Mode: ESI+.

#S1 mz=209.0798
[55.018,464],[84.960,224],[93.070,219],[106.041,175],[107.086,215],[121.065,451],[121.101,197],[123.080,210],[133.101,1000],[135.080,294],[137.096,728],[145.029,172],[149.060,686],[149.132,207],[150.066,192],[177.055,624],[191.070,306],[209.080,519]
Ion formula C11H13O4+; adduct and structure open. Retention time: 151 s.
Peak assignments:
  55.018 = C3H3O+
  93.070 = C7H9+
  106.041 = C7H6O+•
  107.086 = C8H11+
  121.065 = C8H9O+
  121.101 = C9H13+
  123.080 = C8H11O+
  135.080 = C9H11O+
  137.096 = C9H13O+
  145.029 = C9H5O2+
  149.060 = C9H9O2+
  177.055 = C10H9O3+
  191.070 = C11H11O3+
  209.080 = C11H13O4+ precursor

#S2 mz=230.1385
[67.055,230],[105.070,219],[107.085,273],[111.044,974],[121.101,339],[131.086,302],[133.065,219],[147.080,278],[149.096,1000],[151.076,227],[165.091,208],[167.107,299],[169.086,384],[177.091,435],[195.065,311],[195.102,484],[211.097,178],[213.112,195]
Ion formula C11H20NO4+; adduct and structure open. Retention time: 112 s.
Peak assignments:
  67.055 = C5H7+
  105.070 = C8H9+
  107.085 = C8H11+
  111.044 = C6H7O2+
  121.101 = C9H13+
  131.086 = C10H11+
  133.065 = C9H9O+
  147.080 = C10H11O+
  149.096 = C10H13O+
  151.076 = C9H11O2+
  165.091 = C10H13O2+
  167.107 = C10H15O2+
  169.086 = C9H13O3+
  177.091 = C11H13O2+
  195.102 = C11H15O3+
  213.112 = C11H17O4+

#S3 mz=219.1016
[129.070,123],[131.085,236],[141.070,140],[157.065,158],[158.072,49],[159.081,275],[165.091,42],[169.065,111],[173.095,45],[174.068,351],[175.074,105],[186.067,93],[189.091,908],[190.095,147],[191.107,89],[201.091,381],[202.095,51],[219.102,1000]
Ion formula C13H15O3+; adduct and structure open. Retention time: 138 s.
Peak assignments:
  129.070 = C10H9+
  131.085 = C10H11+
  141.070 = C11H9+
  157.065 = C11H9O+
  159.081 = C11H11O+
  165.091 = C10H13O2+
  169.065 = C12H9O+
  174.068 = C11H10O2+•
  186.067 = C12H10O2+•
  189.091 = C12H13O2+
  191.107 = C12H15O2+
  201.091 = C13H13O2+
  219.102 = C13H15O3+ precursor

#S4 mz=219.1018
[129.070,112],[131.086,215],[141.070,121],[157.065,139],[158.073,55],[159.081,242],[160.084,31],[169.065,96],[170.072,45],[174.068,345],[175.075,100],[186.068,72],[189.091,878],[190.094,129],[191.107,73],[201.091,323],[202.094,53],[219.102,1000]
Ion formula C13H15O3+; adduct and structure open. Retention time: 176 s.
Peak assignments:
  129.070 = C10H9+
  131.086 = C10H11+
  141.070 = C11H9+
  157.065 = C11H9O+
  159.081 = C11H11O+
  169.065 = C12H9O+
  174.068 = C11H10O2+•
  175.075 = C11H11O2+
  189.091 = C12H13O2+
  191.107 = C12H15O2+
  201.091 = C13H13O2+
  219.102 = C13H15O3+ precursor

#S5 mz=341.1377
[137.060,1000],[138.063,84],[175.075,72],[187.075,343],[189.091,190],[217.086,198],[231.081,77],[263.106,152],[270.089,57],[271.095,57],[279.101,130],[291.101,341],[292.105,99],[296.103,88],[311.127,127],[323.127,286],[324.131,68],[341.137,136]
Ion formula C20H21O5+; adduct and structure open. Retention time: 127 s.
Peak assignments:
  137.060 = C8H9O2+
  175.075 = C11H11O2+
  187.075 = C12H11O2+
  189.091 = C12H13O2+
  217.086 = C13H13O3+
  231.081 = C17H11O+
  263.106 = C18H15O2+
  271.095 = C16H15O4+
  279.101 = C18H15O3+
  291.101 = C19H15O3+
  311.127 = C19H19O4+
  323.127 = C20H19O4+
  341.137 = C20H21O5+ precursor

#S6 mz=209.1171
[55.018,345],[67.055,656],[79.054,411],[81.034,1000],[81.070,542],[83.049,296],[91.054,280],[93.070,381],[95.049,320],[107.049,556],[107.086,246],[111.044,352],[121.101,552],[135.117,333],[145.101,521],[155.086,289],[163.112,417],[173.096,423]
Ion formula C12H17O3+; adduct and structure open. Retention time: 167 s.
Peak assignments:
  55.018 = C3H3O+
  67.055 = C5H7+
  79.054 = C6H7+
  81.034 = C5H5O+
  81.070 = C6H9+
  83.049 = C5H7O+
  91.054 = C7H7+
  93.070 = C7H9+
  95.049 = C6H7O+
  107.049 = C7H7O+
  107.086 = C8H11+
  111.044 = C6H7O2+
  121.101 = C9H13+
  135.117 = C10H15+
  145.101 = C11H13+
  155.086 = C12H11+
  163.112 = C11H15O+
  173.096 = C12H13O+

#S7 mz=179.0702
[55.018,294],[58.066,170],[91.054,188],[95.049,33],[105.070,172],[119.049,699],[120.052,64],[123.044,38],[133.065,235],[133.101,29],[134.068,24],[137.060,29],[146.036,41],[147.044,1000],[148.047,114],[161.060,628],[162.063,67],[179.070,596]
Neutral formula C10H10O3 ([M+H]+); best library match Coniferyl aldehyde, SMILES COc1cc(C=CC=O)ccc1O. Retention time: 109 s.
Peak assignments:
  55.018 = C3H3O+
  91.054 = C7H7+ benzyl/tropylium
  95.049 = C6H7O+
  105.070 = C8H9+
  119.049 = C8H7O+
  123.044 = C7H7O2+ (*c1ccc(O)c(OC)c1)
  133.065 = C9H9O+
  137.060 = C8H9O2+
  147.044 = C9H7O2+ coumaroyl acylium
  161.060 = C10H9O2+
  179.070 = C10H11O3+ precursor

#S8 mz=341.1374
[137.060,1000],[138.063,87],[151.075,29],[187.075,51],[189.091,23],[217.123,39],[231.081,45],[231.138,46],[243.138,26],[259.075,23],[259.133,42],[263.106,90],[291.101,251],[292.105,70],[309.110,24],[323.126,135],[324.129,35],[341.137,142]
Ion formula C20H21O5+; adduct and structure open. Retention time: 172 s.
Peak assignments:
  137.060 = C8H9O2+
  187.075 = C12H11O2+
  231.081 = C17H11O+
  259.133 = C16H19O3+
  263.106 = C18H15O2+
  291.101 = C19H15O3+
  323.126 = C20H19O4+
  341.137 = C20H21O5+ precursor

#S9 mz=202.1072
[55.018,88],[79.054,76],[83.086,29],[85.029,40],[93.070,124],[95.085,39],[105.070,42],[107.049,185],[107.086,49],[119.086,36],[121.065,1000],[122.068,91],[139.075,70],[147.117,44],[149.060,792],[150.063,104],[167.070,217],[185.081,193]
Ion formula C9H16NO4+; adduct and structure open. Retention time: 109 s.
Peak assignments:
  55.018 = C3H3O+
  79.054 = C6H7+
  93.070 = C7H9+
  105.070 = C8H9+
  107.049 = C7H7O+
  107.086 = C8H11+
  121.065 = C8H9O+
  139.075 = C8H11O2+
  149.060 = C9H9O2+
  167.070 = C9H11O3+
  185.081 = C9H13O4+

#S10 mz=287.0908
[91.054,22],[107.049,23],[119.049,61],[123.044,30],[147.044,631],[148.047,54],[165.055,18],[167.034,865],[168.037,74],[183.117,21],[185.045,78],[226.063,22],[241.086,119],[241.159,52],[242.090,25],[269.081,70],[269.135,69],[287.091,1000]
Level 3: C16H14O5 | [M+H]+ | Sakuranetin or isomer | c12c(O)cc(OC)cc1OC(c1ccc(O)cc1)CC2=O. Retention time: 166 s.
Peak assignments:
  91.054 = C7H7+
  107.049 = C7H7O+
  119.049 = C8H7O+
  123.044 = C7H7O2+
  147.044 = C9H7O2+
  165.055 = C9H9O3+
  167.034 = C8H7O4+
  287.091 = C16H15O5+ precursor

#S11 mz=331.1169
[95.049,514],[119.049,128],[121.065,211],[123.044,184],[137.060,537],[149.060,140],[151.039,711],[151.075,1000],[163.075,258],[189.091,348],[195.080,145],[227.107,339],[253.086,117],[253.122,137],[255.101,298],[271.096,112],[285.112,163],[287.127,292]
Likely formula C18H18O6 ([M+H]+, ion C18H19O6+). Retention time: 178 s.
Peak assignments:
  95.049 = C6H7O+
  119.049 = C8H7O+
  121.065 = C8H9O+
  123.044 = C7H7O2+
  137.060 = C8H9O2+
  149.060 = C9H9O2+
  151.039 = C8H7O3+
  151.075 = C9H11O2+
  163.075 = C10H11O2+
  189.091 = C12H13O2+
  195.080 = C14H11O+
  227.107 = C15H15O2+
  253.086 = C16H13O3+
  253.122 = C17H17O2+
  255.101 = C16H15O3+
  271.096 = C16H15O4+
  285.112 = C17H17O4+
  287.127 = C17H19O4+

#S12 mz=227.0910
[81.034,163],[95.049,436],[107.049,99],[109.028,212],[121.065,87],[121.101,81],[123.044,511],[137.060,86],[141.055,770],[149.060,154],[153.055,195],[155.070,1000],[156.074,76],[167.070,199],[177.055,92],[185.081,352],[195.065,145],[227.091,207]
Ion formula C11H15O5+; adduct and structure open. Retention time: 139 s.
Peak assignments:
  81.034 = C5H5O+
  95.049 = C6H7O+
  107.049 = C7H7O+
  109.028 = C6H5O2+
  121.065 = C8H9O+
  121.101 = C9H13+
  123.044 = C7H7O2+
  137.060 = C8H9O2+
  141.055 = C7H9O3+
  149.060 = C9H9O2+
  153.055 = C8H9O3+
  155.070 = C8H11O3+
  167.070 = C9H11O3+
  177.055 = C10H9O3+
  185.081 = C9H13O4+
  195.065 = C10H11O4+
  227.091 = C11H15O5+ precursor

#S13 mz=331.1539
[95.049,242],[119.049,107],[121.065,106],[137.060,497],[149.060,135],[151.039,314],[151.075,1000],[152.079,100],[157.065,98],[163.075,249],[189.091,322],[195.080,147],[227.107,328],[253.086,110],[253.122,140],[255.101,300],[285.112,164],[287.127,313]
Ion formula C19H23O5+; adduct and structure open. Retention time: 179 s.
Peak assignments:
  95.049 = C6H7O+
  119.049 = C8H7O+
  121.065 = C8H9O+
  137.060 = C8H9O2+
  149.060 = C9H9O2+
  151.039 = C8H7O3+
  151.075 = C9H11O2+
  157.065 = C11H9O+
  163.075 = C10H11O2+
  189.091 = C12H13O2+
  195.080 = C14H11O+
  227.107 = C15H15O2+
  253.086 = C16H13O3+
  253.122 = C17H17O2+
  255.101 = C16H15O3+
  285.112 = C17H17O4+
  287.127 = C17H19O4+

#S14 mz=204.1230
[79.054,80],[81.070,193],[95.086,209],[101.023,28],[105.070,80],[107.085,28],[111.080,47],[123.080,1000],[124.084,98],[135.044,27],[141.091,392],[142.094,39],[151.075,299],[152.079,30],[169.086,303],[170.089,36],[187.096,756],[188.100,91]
Ion formula C9H18NO4+; adduct and structure open. Retention time: 120 s.
Peak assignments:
  79.054 = C6H7+
  81.070 = C6H9+
  95.086 = C7H11+
  105.070 = C8H9+
  111.080 = C7H11O+
  123.080 = C8H11O+
  141.091 = C8H13O2+
  151.075 = C9H11O2+
  169.086 = C9H13O3+
  187.096 = C9H15O4+

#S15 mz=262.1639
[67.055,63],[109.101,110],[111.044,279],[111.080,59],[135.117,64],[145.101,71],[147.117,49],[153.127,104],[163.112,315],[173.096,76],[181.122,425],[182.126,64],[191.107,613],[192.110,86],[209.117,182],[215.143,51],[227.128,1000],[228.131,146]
Likely formula C12H20O5 ([M+NH4]+, ion C12H24NO5+). Retention time: 178 s.
Structure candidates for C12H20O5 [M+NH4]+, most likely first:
  4-Oxododecanedioic acid, O=C(O)CCCCCCCC(=O)CCC(=O)O, p=0.30
  6-Oxododecanedioic acid, O=C(O)CCCCCC(=O)CCCCC(=O)O, p=0.04
  something else, p=0.66
Peak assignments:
  67.055 = C5H7+
  109.101 = C8H13+
  111.044 = C6H7O2+
  111.080 = C7H11O+
  135.117 = C10H15+
  145.101 = C11H13+
  147.117 = C11H15+
  153.127 = C10H17O+
  163.112 = C11H15O+
  173.096 = C12H13O+
  181.122 = C11H17O2+
  191.107 = C12H15O2+
  209.117 = C12H17O3+
  227.128 = C12H19O4+

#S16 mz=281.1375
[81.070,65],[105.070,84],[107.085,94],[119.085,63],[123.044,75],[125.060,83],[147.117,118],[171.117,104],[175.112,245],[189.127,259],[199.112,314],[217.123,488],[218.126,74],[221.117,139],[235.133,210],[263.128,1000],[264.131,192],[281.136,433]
Likely formula C15H20O5 ([M+H]+, ion C15H21O5+). Retention time: 174 s.
Peak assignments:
  81.070 = C6H9+
  105.070 = C8H9+
  107.085 = C8H11+
  119.085 = C9H11+
  123.044 = C7H7O2+
  125.060 = C7H9O2+
  147.117 = C11H15+
  171.117 = C13H15+
  175.112 = C12H15O+
  189.127 = C13H17O+
  199.112 = C14H15O+
  217.123 = C14H17O2+
  221.117 = C13H17O3+
  235.133 = C14H19O3+
  263.128 = C15H19O4+
  281.136 = C15H21O5+ precursor

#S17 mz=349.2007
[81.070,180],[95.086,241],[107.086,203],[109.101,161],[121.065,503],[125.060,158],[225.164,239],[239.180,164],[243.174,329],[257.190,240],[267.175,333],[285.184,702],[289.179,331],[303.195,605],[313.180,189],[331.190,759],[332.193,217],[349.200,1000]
Ion formula C20H29O5+; adduct and structure open. Retention time: 183 s.
Peak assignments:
  81.070 = C6H9+
  95.086 = C7H11+
  107.086 = C8H11+
  109.101 = C8H13+
  121.065 = C8H9O+
  125.060 = C7H9O2+
  225.164 = C17H21+
  239.180 = C18H23+
  243.174 = C17H23O+
  257.190 = C18H25O+
  267.175 = C19H23O+
  285.184 = C19H25O2+
  289.179 = C18H25O3+
  303.195 = C19H27O3+
  313.180 = C20H25O3+
  331.190 = C20H27O4+
  349.200 = C20H29O5+ precursor

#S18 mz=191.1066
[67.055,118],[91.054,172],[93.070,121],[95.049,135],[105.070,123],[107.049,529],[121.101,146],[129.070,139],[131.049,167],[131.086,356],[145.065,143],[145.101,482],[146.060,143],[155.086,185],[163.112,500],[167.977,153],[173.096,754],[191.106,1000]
Ion formula C12H15O2+; adduct and structure open. Retention time: 168 s.
Peak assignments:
  67.055 = C5H7+
  91.054 = C7H7+
  93.070 = C7H9+
  95.049 = C6H7O+
  105.070 = C8H9+
  107.049 = C7H7O+
  121.101 = C9H13+
  129.070 = C10H9+
  131.049 = C9H7O+
  131.086 = C10H11+
  145.065 = C10H9O+
  145.101 = C11H13+
  155.086 = C12H11+
  163.112 = C11H15O+
  173.096 = C12H13O+
  191.106 = C12H15O2+ precursor

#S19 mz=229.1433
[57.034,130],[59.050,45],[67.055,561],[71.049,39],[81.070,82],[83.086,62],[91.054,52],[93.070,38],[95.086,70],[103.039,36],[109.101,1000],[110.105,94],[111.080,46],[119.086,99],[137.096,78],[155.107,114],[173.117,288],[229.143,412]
Likely formula C12H20O4 ([M+H]+, ion C12H21O4+). Retention time: 165 s.
Peak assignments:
  57.034 = C3H5O+
  59.050 = C3H7O+
  67.055 = C5H7+
  81.070 = C6H9+
  83.086 = C6H11+
  91.054 = C7H7+
  95.086 = C7H11+
  109.101 = C8H13+
  111.080 = C7H11O+
  119.086 = C9H11+
  137.096 = C9H13O+
  155.107 = C9H15O2+
  173.117 = C9H17O3+
  229.143 = C12H21O4+ precursor

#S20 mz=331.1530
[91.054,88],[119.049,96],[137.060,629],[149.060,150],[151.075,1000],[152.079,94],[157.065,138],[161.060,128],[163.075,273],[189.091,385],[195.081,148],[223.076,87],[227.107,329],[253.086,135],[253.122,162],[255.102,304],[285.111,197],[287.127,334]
Ion formula C19H23O5+; adduct and structure open. Retention time: 133 s.
Peak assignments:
  91.054 = C7H7+
  119.049 = C8H7O+
  137.060 = C8H9O2+
  149.060 = C9H9O2+
  151.075 = C9H11O2+
  157.065 = C11H9O+
  161.060 = C10H9O2+
  163.075 = C10H11O2+
  189.091 = C12H13O2+
  195.081 = C14H11O+
  227.107 = C15H15O2+
  253.086 = C16H13O3+
  253.122 = C17H17O2+
  255.102 = C16H15O3+
  285.111 = C17H17O4+
  287.127 = C17H19O4+

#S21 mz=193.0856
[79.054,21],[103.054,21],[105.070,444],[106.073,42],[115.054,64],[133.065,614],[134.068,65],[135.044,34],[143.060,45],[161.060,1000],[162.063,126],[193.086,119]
Ion formula C11H13O3+; adduct and structure open. Likely class: Phenols. Retention time: 131 s.
Peak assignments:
  105.070 = C8H9+
  115.054 = C9H7+
  133.065 = C9H9O+
  161.060 = C10H9O2+
  193.086 = C11H13O3+ precursor

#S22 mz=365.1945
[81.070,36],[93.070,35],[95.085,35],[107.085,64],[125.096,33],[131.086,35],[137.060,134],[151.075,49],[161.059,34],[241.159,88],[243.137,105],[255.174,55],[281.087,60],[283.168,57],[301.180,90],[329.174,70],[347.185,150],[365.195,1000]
Likely formula C20H28O6 ([M+H]+, ion C20H29O6+). Retention time: 145 s.
Peak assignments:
  81.070 = C6H9+
  93.070 = C7H9+
  95.085 = C7H11+
  107.085 = C8H11+
  125.096 = C8H13O+
  131.086 = C10H11+
  137.060 = C8H9O2+
  151.075 = C9H11O2+
  161.059 = C10H9O2+
  241.159 = C17H21O+
  243.137 = C16H19O2+
  255.174 = C18H23O+
  283.168 = C19H23O2+
  301.180 = C19H25O3+
  329.174 = C20H25O4+
  347.185 = C20H27O5+
  365.195 = C20H29O6+ precursor

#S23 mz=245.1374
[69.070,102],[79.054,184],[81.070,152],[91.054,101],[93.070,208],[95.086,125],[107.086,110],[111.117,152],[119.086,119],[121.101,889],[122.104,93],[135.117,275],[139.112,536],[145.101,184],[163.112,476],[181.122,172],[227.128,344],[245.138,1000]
Likely formula C12H20O5 ([M+H]+, ion C12H21O5+). Retention time: 168 s.
Structure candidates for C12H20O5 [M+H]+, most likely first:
  Pandangolide 1a, CC1CCCCCC(O)C(=O)C(O)CC(=O)O1, p=0.09
  6-[5-(carboxymethyl)oxolan-2-yl]hexanoic acid, O=C(O)CCCCCC1CCC(CC(=O)O)O1, p=0.05
  O=C(O)CCCCCCCC1OC(=O)CC1O, p=0.03
  something else, p=0.83
Peak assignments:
  69.070 = C5H9+
  79.054 = C6H7+
  81.070 = C6H9+
  91.054 = C7H7+
  93.070 = C7H9+
  95.086 = C7H11+
  107.086 = C8H11+
  111.117 = C8H15+
  119.086 = C9H11+
  121.101 = C9H13+
  135.117 = C10H15+
  139.112 = C9H15O+
  145.101 = C11H13+
  163.112 = C11H15O+
  181.122 = C11H17O2+
  227.128 = C12H19O4+
  245.138 = C12H21O5+ precursor

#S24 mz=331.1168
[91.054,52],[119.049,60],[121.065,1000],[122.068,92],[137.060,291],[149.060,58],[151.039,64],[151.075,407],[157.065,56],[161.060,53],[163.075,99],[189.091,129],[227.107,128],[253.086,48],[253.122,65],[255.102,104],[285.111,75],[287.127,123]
Ion formula C18H19O6+; adduct and structure open. Retention time: 156 s.
Peak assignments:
  91.054 = C7H7+
  119.049 = C8H7O+
  121.065 = C8H9O+
  137.060 = C8H9O2+
  149.060 = C9H9O2+
  151.039 = C8H7O3+
  151.075 = C9H11O2+
  157.065 = C11H9O+
  161.060 = C10H9O2+
  163.075 = C10H11O2+
  189.091 = C12H13O2+
  227.107 = C15H15O2+
  253.086 = C16H13O3+
  253.122 = C17H17O2+
  255.102 = C16H15O3+
  285.111 = C17H17O4+
  287.127 = C17H19O4+

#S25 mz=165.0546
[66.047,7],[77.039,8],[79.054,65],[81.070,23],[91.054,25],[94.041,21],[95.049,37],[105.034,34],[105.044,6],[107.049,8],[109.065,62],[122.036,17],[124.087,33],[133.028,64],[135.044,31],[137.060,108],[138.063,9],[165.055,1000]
Ion formula C9H9O3+; adduct and structure open. Possibly formed in the source. Retention time: 178 s.
Peak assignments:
  77.039 = C6H5+
  79.054 = C6H7+
  81.070 = C6H9+
  91.054 = C7H7+
  94.041 = C6H6O+•
  95.049 = C6H7O+
  105.034 = C7H5O+
  107.049 = C7H7O+
  109.065 = C7H9O+
  122.036 = C7H6O2+•
  133.028 = C8H5O2+
  135.044 = C8H7O2+
  137.060 = C8H9O2+
  165.055 = C9H9O3+ precursor

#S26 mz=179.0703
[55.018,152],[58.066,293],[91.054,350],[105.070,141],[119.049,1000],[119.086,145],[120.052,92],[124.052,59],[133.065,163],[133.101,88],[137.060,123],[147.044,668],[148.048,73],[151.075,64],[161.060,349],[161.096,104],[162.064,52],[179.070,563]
[M+H]+, C10H10O3, COc1cc(C=CC=O)ccc1O, Coniferyl aldehyde [level 2]. Retention time: 131 s.
Peak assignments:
  55.018 = C3H3O+
  91.054 = C7H7+ benzyl/tropylium
  105.070 = C8H9+
  119.049 = C8H7O+
  133.065 = C9H9O+
  137.060 = C8H9O2+
  147.044 = C9H7O2+ coumaroyl acylium
  151.075 = C9H11O2+
  161.060 = C10H9O2+
  179.070 = C10H11O3+ precursor

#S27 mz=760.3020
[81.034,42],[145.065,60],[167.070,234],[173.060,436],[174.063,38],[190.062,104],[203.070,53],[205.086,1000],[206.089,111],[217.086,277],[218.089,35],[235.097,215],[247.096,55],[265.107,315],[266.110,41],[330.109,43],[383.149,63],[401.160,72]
C34H46O18, seen as [M+NH4]+. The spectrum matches Eleutheroside E, COc1cc(C2OCC3C(c4cc(OC)c(OC5OC(CO)C(O)C(O)C5O)c(OC)c4)OCC23)cc(OC)c1OC1OC(CO)C(O)C(O)C1O (MSI level 2). No standard was run, so an isomer is possible. Belongs to Lignans, neolignans and related compounds / Lignan glycosides. Retention time: 136 s.
Peak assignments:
  81.034 = C5H5O+
  145.065 = C10H9O+
  167.070 = C9H11O3+
  173.060 = C11H9O2+
  190.062 = C11H10O3+•
  203.070 = C12H11O3+
  205.086 = C12H13O3+
  217.086 = C13H13O3+
  235.097 = C13H15O4+
  247.096 = C14H15O4+
  265.107 = C14H17O5+
  383.149 = C22H23O6+
  401.160 = C22H25O7+

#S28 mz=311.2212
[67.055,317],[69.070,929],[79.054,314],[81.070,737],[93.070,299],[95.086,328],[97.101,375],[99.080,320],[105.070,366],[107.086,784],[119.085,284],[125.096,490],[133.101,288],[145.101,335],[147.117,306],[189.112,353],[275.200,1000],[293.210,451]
Ion formula C18H31O4+; adduct and structure open. Retention time: 169 s.
Peak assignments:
  67.055 = C5H7+
  69.070 = C5H9+
  79.054 = C6H7+
  81.070 = C6H9+
  93.070 = C7H9+
  95.086 = C7H11+
  97.101 = C7H13+
  99.080 = C6H11O+
  105.070 = C8H9+
  107.086 = C8H11+
  119.085 = C9H11+
  125.096 = C8H13O+
  133.101 = C10H13+
  145.101 = C11H13+
  147.117 = C11H15+
  189.112 = C9H17O4+
  275.200 = C18H27O2+
  293.210 = C18H29O3+

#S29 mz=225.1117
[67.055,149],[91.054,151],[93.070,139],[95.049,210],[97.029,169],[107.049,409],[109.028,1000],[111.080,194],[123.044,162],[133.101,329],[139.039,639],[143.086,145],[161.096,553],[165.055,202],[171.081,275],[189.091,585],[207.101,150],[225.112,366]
Ion formula C12H17O4+; adduct and structure open. Retention time: 173 s.
Peak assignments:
  67.055 = C5H7+
  91.054 = C7H7+
  93.070 = C7H9+
  95.049 = C6H7O+
  97.029 = C5H5O2+
  107.049 = C7H7O+
  109.028 = C6H5O2+
  111.080 = C7H11O+
  123.044 = C7H7O2+
  133.101 = C10H13+
  139.039 = C7H7O3+
  143.086 = C11H11+
  161.096 = C11H13O+
  165.055 = C9H9O3+
  171.081 = C12H11O+
  189.091 = C12H13O2+
  207.101 = C12H15O3+
  225.112 = C12H17O4+ precursor

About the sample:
Organism or sample type: Mus musculus
Instrument: Q Exactive
Study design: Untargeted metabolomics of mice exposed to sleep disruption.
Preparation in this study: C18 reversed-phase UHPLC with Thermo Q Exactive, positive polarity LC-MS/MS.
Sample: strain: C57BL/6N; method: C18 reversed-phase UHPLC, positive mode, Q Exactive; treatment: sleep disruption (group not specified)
Study: ONR MouseStudy
